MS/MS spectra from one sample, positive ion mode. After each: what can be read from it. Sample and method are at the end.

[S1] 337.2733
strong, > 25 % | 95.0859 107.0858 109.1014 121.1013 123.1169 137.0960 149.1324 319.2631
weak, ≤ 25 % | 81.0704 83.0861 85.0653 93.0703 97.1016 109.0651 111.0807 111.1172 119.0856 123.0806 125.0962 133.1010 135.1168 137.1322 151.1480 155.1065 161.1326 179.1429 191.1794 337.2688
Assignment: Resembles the [M+H]+ spectrum of FA 20:2 (m/z 309.2788); the precursor differs by +CO. Likely C21H36O3, observed as [M+H]+. The scaffold is a hypothesis. Observed at 640 s.
Annotated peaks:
- 319.2631: C21H35O2+ (loss of H2O)
- 191.1794: C14H23+ (loss of C7H14O3)
- 179.1429: C12H19O+ (loss of C9H18O2)
- 161.1326: C12H17+ (loss of C9H20O3)
- 151.1480: C11H19+ (loss of C10H18O3)
- 149.1324: C11H17+ (loss of C10H20O3)
- 137.1322: C10H17+
- 135.1168: C10H15+
- 133.1010: C10H13+
- 125.0962: C8H13O+
- 123.1169: C9H15+
- 119.0856: C9H11+
- 111.1172: C8H15+
- 111.0807: C7H11O+
- 109.1014: C8H13+
- 109.0651: C7H9O+
- 107.0858: C8H11+
- 97.1016: C7H13+
- 95.0859: C7H11+
- 93.0703: C7H9+
- 85.0653: C5H9O+
- 83.0861: C6H11+
- 81.0704: C6H9+

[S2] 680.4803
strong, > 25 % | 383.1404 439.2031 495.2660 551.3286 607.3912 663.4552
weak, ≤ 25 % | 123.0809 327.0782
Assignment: Tris(2,4-di-tert-butylphenyl)phosphate, CC(C)(C)c1ccc(OP(=O)(Oc2ccc(C(C)(C)C)cc2C(C)(C)C)Oc2ccc(C(C)(C)C)cc2C(C)(C)C)c(C(C)(C)C)c1 or a close isomer (C42H63O4P, [M+NH4]+). Class: Organic phosphoric acids and derivatives. Estimated probability 0.90. Observed at 704 s.
Possible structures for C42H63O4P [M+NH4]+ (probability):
- Tris(2,4-di-tert-butylphenyl)phosphate, CC(C)(C)c1ccc(OP(=O)(Oc2ccc(C(C)(C)C)cc2C(C)(C)C)Oc2ccc(C(C)(C)C)cc2C(C)(C)C)c(C(C)(C)C)c1: 0.47
- something else: 0.53
Annotated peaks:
- 663.4552: C42H64O4P+ (loss of NH3)
- 607.3912: C38H56O4P+ (loss of C4H11N)
- 551.3286: C34H48O4P+ (loss of C8H19N)
- 495.2660: C30H40O4P+ (loss of C12H27N)
- 439.2031: C26H32O4P+
- 383.1404: C22H24O4P+
- 327.0782: C18H16O4P+

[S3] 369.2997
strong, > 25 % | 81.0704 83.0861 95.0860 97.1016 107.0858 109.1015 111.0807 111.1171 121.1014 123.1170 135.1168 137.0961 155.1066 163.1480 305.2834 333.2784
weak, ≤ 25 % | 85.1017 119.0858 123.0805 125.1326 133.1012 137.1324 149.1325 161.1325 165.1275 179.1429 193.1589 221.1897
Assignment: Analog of FA 18:2; mass difference +88.0524, +C4H8O2. Likely C22H40O4, observed as [M+H]+. Treat the relationship as a lead only. Observed at 635 s.
Annotated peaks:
- 333.2784: C22H37O2+ (loss of 2 H2O)
- 193.1589: C13H21O+ (loss of C9H20O3)
- 179.1429: C12H19O+ (loss of C10H22O3)
- 165.1275: C11H17O+
- 163.1480: C12H19+
- 161.1325: C12H17+
- 155.1066: C9H15O2+
- 149.1325: C11H17+
- 137.1324: C10H17+
- 135.1168: C10H15+
- 133.1012: C10H13+
- 125.1326: C9H17+
- 123.1170: C9H15+
- 119.0858: C9H11+
- 111.1171: C8H15+
- 111.0807: C7H11O+
- 109.1015: C8H13+
- 107.0858: C8H11+
- 97.1016: C7H13+
- 95.0860: C7H11+
- 85.1017: C6H13+
- 83.0861: C6H11+
- 81.0704: C6H9+

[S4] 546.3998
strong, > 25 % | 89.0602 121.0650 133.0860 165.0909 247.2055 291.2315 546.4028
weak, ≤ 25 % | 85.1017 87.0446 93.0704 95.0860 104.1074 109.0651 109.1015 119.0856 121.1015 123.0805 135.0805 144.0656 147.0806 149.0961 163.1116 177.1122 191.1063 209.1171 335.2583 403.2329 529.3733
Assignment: The ion is C29H56NO8+. Estimated probability 1.00. Observed at 637 s.
Annotated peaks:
- 546.4028: C29H56NO8+ (precursor)
- 529.3733: C29H53O8+ (loss of NH3)
- 403.2329: C20H35O8+ (loss of C9H21N)
- 291.2315: C19H31O2+
- 247.2055: C17H27O+
- 209.1171: C12H17O3+
- 191.1063: C12H15O2+
- 165.0909: C10H13O2+
- 163.1116: C11H15O+
- 149.0961: C10H13O+
- 147.0806: C10H11O+
- 135.0805: C9H11O+
- 121.0650: C8H9O+
- 119.0856: C9H11+
- 109.1015: C8H13+
- 109.0651: C7H9O+
- 95.0860: C7H11+
- 93.0704: C7H9+
- 87.0446: C4H7O2+
- 85.1017: C6H13+

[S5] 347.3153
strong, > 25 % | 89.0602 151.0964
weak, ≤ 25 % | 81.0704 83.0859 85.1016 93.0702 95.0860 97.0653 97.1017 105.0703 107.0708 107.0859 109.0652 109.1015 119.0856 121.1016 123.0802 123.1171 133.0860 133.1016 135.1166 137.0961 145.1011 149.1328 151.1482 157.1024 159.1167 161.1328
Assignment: The ion is C20H43O4+. This ion alone may not settle the call. Estimated probability 0.93. Observed at 679 s.
Annotated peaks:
- 161.1328: C12H17+ (loss of C8H26O4)
- 151.1482: C11H19+ (loss of C9H24O4)
- 151.0964: C6H15O4+ (loss of C14H28)
- 149.1328: C11H17+ (loss of C9H26O4)
- 135.1166: C10H15+
- 133.1016: C10H13+
- 123.1171: C9H15+
- 119.0856: C9H11+
- 109.1015: C8H13+
- 109.0652: C7H9O+
- 107.0859: C8H11+
- 107.0708: C4H11O3+
- 105.0703: C8H9+
- 97.1017: C7H13+
- 97.0653: C6H9O+
- 95.0860: C7H11+
- 93.0702: C7H9+
- 85.1016: C6H13+
- 83.0859: C6H11+
- 81.0704: C6H9+

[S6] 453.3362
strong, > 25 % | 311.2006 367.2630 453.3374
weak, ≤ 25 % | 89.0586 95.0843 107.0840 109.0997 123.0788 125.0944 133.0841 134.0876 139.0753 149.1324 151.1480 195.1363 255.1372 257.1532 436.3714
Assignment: The ion is C30H45O3+. Estimated probability 0.97. Observed at 675 s.
Annotated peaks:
- 453.3374: C30H45O3+ (precursor)
- 367.2630: C25H35O2+ (loss of C5H10O)
- 311.2006: C21H27O2+ (loss of C9H18O)
- 257.1532: C17H21O2+ (loss of C13H24O)
- 151.1480: C11H19+
- 149.1324: C11H17+
- 139.0753: C8H11O2+

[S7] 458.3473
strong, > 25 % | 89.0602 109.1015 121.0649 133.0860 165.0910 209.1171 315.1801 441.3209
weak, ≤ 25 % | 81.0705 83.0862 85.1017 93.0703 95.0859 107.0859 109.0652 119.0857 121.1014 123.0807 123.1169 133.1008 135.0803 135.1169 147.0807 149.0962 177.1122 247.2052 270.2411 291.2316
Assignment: The ion is C25H48NO6+. Estimated probability 1.00. Observed at 643 s.
Annotated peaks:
- 441.3209: C25H45O6+ (loss of NH3)
- 315.1801: C16H27O6+ (loss of C9H21N)
- 247.2052: C17H27O+
- 209.1171: C12H17O3+
- 165.0910: C10H13O2+
- 149.0962: C10H13O+
- 147.0807: C10H11O+
- 135.1169: C10H15+
- 135.0803: C9H11O+
- 133.1008: C10H13+
- 123.1169: C9H15+
- 121.0649: C8H9O+
- 119.0857: C9H11+
- 109.1015: C8H13+
- 109.0652: C7H9O+
- 107.0859: C8H11+
- 95.0859: C7H11+
- 93.0703: C7H9+
- 85.1017: C6H13+
- 83.0862: C6H11+
- 81.0705: C6H9+

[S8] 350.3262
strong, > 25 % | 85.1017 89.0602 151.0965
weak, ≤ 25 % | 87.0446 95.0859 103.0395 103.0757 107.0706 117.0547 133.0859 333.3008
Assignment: Likely formula C19H40O4 ([M+NH4]+, ion C19H44NO4+). Estimated probability 0.96. Observed at 652 s.
Possible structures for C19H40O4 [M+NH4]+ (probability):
- 2-[2-(2-tridecoxyethoxy)ethoxy]ethanol, CCCCCCCCCCCCCOCCOCCOCCO: 0.48
- something else: 0.52
Annotated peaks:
- 333.3008: C19H41O4+ (loss of NH3)
- 151.0965: C6H15O4+ (loss of C13H29N)
- 117.0547: C5H9O3+
- 107.0706: C4H11O3+
- 103.0757: C5H11O2+
- 103.0395: C4H7O3+
- 95.0859: C7H11+
- 87.0446: C4H7O2+
- 85.1017: C6H13+

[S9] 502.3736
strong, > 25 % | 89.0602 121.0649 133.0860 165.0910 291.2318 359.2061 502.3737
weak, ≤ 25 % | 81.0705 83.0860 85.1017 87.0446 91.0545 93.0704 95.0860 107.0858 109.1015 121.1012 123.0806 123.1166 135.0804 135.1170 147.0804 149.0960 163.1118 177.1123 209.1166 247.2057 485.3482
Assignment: The ion is C27H52NO7+. Estimated probability 1.00. Observed at 636 s.
Annotated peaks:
- 502.3737: C27H52NO7+ (precursor)
- 485.3482: C27H49O7+ (loss of NH3)
- 359.2061: C18H31O7+ (loss of C9H21N)
- 247.2057: C17H27O+
- 165.0910: C10H13O2+
- 163.1118: C11H15O+
- 149.0960: C10H13O+
- 147.0804: C10H11O+
- 135.1170: C10H15+
- 135.0804: C9H11O+
- 123.1166: C9H15+
- 121.0649: C8H9O+
- 109.1015: C8H13+
- 107.0858: C8H11+
- 95.0860: C7H11+
- 93.0704: C7H9+
- 91.0545: C7H7+
- 87.0446: C4H7O2+
- 85.1017: C6H13+
- 83.0860: C6H11+
- 81.0705: C6H9+

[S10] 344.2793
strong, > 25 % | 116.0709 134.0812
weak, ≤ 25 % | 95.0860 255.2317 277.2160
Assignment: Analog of Thr-C14:0 (CCCCCCCCCCCCCC(=O)NC(C(=O)O)C(C)O); mass difference +14.0157, +CH2. Likely C19H37NO4, observed as [M+H]+. Treat the relationship as a lead only. Observed at 642 s.
Annotated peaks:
- 134.0812: C5H12NO3+
- 116.0709: C5H10NO2+
- 95.0860: C7H11+

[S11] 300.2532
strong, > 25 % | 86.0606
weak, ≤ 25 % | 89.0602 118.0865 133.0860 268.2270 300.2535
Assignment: Likely formula C17H33NO3 ([M+H]+, ion C17H34NO3+). Estimated probability 0.85. Observed at 648 s.
Annotated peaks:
- 300.2535: C17H34NO3+ (precursor)
- 268.2270: C16H30NO2+ (loss of CH4O)
- 118.0865: C5H12NO2+ (loss of C12H22O)
- 86.0606: C4H8NO+

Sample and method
Source given for the study: environmental samples
MS platform: Q Exactive
Study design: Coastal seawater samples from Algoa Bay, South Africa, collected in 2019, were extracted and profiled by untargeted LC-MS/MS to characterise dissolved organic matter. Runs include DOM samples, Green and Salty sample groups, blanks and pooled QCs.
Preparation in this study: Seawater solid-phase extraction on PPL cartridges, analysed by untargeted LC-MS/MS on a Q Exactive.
Extract: PPL solid-phase extraction
Material: coastal sea water DOM
Data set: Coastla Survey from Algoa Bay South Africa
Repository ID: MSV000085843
